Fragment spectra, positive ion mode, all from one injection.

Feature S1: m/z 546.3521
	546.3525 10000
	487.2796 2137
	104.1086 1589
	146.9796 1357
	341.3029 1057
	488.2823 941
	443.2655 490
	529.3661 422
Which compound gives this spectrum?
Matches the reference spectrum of LPC 18:0: C26H54NO7P, ion [M+Na]+. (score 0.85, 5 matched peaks). Retention time: 8.5 min.
Peaks: 104.1086 C5H14NO+ | 341.3029 C21H41O3+ | 487.2796 C23H45NaO7P+ | 546.3525 C26H54NNaO7P+ precursor

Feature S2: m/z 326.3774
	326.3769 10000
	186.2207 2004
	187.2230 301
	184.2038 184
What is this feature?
Didecyl-dimethylammonium, CCCCCCCCCC[N+](C)(C)CCCCCCCCCC or a close isomer (C22H48N, [M]+). Retention time: 9.0 min.
Chance of each structure for C22H48N [M]+: Didecyl-dimethylammonium, CCCCCCCCCC[N+](C)(C)CCCCCCCCCC (96%) | something else (4%)
Peaks: 184.2038 C12H26N+ | 186.2207 C12H28N+ | 326.3769 C22H48N+ precursor

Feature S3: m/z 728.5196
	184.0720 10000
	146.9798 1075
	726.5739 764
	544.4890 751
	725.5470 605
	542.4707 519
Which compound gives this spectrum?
Ion C40H75NO8P+, likely [M+H]+ of C40H74NO8P; structure open. Retention time: 9.1 min.

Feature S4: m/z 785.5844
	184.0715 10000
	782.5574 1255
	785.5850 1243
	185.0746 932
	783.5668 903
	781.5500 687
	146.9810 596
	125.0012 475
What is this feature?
Unknown. Retention time: 10.2 min.

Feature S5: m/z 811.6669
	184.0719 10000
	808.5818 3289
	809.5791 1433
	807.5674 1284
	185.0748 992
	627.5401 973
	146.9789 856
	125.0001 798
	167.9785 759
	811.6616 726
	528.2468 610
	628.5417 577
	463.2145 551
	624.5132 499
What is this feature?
Ion C47H92N2O6P+, likely [M+H]+ of C47H91N2O6P; structure open. Retention time: 10.4 min.
Peaks: 628.5417 C37H75NO4P+ | 811.6616 C47H92N2O6P+ precursor

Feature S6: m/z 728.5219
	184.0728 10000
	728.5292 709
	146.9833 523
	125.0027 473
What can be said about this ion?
Lipid PC 32:3 (C40H74NO8P, [M+H]+); chains and positions are not fixed. Retention time: 10.7 min.
Peaks: 146.9833 C4H4O4P+ | 728.5292 C40H75NO8P+ precursor

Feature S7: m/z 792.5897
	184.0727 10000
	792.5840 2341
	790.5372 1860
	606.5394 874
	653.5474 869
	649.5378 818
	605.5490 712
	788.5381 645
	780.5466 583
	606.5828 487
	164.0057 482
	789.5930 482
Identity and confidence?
ether phosphatidylcholine; PC O-38:6; C46H82NO7P; [M+H]+. Retention time: 11.0 min.
Peaks: 605.5490 C39H73O4+ | 606.5828 C39H76NO3+ | 792.5840 C46H83NO7P+ precursor

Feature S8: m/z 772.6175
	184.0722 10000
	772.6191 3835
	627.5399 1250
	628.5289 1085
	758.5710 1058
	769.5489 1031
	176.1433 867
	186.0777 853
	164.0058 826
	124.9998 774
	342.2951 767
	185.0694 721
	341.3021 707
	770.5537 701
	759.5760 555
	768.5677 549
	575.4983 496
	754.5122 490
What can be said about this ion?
[M+H]+ of PC O-36:2, C44H86NO7P (rule-based lipid annotation). Retention time: 11.1 min.
Peaks: 176.1433 C12H18N+ | 341.3021 C21H41O3+ | 575.4983 C37H67O4+ | 772.6191 C44H87NO7P+ precursor

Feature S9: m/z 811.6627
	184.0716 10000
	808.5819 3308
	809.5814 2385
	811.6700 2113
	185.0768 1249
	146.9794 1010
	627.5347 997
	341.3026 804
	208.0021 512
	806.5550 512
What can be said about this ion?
Ion C47H92N2O6P+, likely [M+H]+ of C47H91N2O6P; structure open. Likely class: Sphingolipids. Retention time: 11.1 min.
Peaks: 341.3026 C21H41O3+ | 811.6700 C47H92N2O6P+ precursor

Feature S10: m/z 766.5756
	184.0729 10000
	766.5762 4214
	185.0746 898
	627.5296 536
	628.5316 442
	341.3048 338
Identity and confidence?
The ion is C44H81NO7P+. Likely class: Glycerophospholipids. Retention time: 11.2 min.
Peaks: 628.5316 C40H70NO4+ | 766.5762 C44H81NO7P+ precursor

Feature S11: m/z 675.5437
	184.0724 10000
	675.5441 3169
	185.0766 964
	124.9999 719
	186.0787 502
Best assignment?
Ion C37H76N2O6P+, likely [M+H]+ of C37H75N2O6P; structure open. Likely class: Sphingolipids. Retention time: 11.2 min.

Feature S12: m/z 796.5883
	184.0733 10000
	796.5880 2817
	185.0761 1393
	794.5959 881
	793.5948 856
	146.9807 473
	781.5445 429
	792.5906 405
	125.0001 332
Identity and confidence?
Best ion formula, uncertain: C45H83NO8P+. Retention time: 11.3 min.

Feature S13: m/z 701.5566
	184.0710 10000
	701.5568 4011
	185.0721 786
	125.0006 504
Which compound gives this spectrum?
Lipid SM 34:2;O2 (C39H77N2O6P, [M+H]+); chains and positions are not fixed. Retention time: 11.5 min.

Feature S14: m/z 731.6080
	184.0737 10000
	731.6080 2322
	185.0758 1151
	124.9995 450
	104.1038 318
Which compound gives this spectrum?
sphingomyelin; SM 36:1;O2; C41H83N2O6P; [M+H]+. Retention time: 11.6 min.

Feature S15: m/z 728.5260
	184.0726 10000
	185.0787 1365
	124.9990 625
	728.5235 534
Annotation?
Ion C40H75NO8P+, likely [M+H]+ of C40H74NO8P; structure open. Retention time: 11.7 min.

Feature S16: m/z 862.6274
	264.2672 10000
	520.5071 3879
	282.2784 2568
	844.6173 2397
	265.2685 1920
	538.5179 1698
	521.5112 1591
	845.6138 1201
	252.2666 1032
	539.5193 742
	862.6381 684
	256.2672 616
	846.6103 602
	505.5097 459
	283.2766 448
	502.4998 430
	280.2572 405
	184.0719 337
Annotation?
C46H87NO13, seen as [M+H]+: Hex2Cer 18:1;O2/16:0. Double-bond positions are not determined. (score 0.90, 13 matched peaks). Retention time: 11.9 min.
Peaks: 252.2666 C17H34N+ | 264.2672 C18H34N+ | 282.2784 C18H36NO+ | 502.4998 C34H64NO+ | 520.5071 C34H66NO2+ | 538.5179 C34H68NO3+ | 844.6173 C46H86NO12+

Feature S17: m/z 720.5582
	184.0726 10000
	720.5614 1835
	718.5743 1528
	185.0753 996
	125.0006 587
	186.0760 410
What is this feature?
Lipid PC 31:0 (C39H78NO8P, [M+H]+); chains and positions are not fixed. Retention time: 11.9 min.

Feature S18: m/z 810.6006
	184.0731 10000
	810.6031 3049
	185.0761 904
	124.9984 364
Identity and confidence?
[M+H]+ of PC 38:4, C46H84NO8P (rule-based lipid annotation). Retention time: 12.0 min.

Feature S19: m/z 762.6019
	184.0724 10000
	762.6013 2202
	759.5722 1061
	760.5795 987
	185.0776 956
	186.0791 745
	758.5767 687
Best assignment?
Lipid: PC 34:0 (C42H84NO8P, [M+H]+). Retention time: 12.0 min.

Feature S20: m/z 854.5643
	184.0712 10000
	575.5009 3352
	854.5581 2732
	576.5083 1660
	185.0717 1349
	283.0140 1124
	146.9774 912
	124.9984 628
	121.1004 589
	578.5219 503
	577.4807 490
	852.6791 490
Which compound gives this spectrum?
Lipid PC 42:10 (C50H80NO8P, [M+H]+); chains and positions are not fixed. Retention time: 12.1 min.
Peaks: 121.1004 C9H13+ | 283.0140 C15H8O4P+ | 854.5581 C50H81NO8P+ precursor

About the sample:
Source: Homo sapiens
Instrument: maXis
This injection: clinical group: cystic fibrosis; extract: ethyl acetate:methanol:water 2:2:1; material: lung tissue
Title: Cystic Fibrosis Human lung tissue
